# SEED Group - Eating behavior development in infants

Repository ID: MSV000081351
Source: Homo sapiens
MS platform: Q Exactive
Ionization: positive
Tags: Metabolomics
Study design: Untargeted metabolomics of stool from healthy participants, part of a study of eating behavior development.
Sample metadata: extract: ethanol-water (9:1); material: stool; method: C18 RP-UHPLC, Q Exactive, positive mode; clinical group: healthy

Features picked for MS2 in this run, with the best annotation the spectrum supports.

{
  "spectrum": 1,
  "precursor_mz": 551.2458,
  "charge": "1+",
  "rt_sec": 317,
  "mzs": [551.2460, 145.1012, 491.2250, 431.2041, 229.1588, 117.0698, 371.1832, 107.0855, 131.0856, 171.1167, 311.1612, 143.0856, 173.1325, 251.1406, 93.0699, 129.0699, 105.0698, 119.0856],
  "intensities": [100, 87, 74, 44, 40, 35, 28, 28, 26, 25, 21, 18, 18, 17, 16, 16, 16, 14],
  "annotation": ["precursor", "C11H13+", "C24H36NaO9+ (loss of C2H4O2)", "C22H32NaO7+ (loss of C4H8O4)", "C16H21O+", "C9H9+", "C20H28NaO5+ (loss of C6H12O6)", "C8H11+", "C10H11+", "C13H15+", "C18H24NaO3+", "C11H11+", "C13H17+", "C16H20NaO+", "C7H9+", "C10H9+", "C8H9+", "C9H11+"]
}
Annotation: Likely formula C26H40O11 ([M+Na]+, ion C26H40NaO11+).

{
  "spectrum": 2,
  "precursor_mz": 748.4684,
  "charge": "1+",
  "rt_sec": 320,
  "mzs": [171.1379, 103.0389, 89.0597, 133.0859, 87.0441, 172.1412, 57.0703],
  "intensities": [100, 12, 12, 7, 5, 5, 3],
  "annotation": ["C10H19O2+", "C4H7O3+", "C4H9O2+", "", "C4H7O2+", "", ""]
}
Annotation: Likely formula C34H66O16 ([M+NH4]+, ion C34H70NO16+). Class: Carboxylic acids and derivatives.
Ranked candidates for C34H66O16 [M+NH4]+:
- CCCCCCCC(=O)OCCOCCOCCOCCOCCOCCOCCOCCOCCOCCOCCOCCOCC(=O)O, p=46%
- none of these, p=54%

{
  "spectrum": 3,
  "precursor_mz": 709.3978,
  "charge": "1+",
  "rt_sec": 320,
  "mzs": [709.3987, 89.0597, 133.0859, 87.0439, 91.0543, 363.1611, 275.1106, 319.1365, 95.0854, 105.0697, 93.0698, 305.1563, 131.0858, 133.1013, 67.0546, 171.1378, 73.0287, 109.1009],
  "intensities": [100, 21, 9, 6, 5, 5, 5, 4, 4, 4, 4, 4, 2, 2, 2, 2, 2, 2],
  "annotation": ["precursor", "C4H9O2+", "", "C4H7O2+", "C7H7+", "C14H28NaO9+", "C10H20NaO7+", "C12H24NaO8+", "C7H11+", "C8H9+", "C7H9+", "C12H26NaO7+", "C10H11+", "", "C5H7+", "C10H19O2+", "C3H5O2+", "C8H13+"]
}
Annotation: Likely formula C32H62O15 ([M+Na]+, ion C32H62NaO15+). This ion alone may not settle the call.
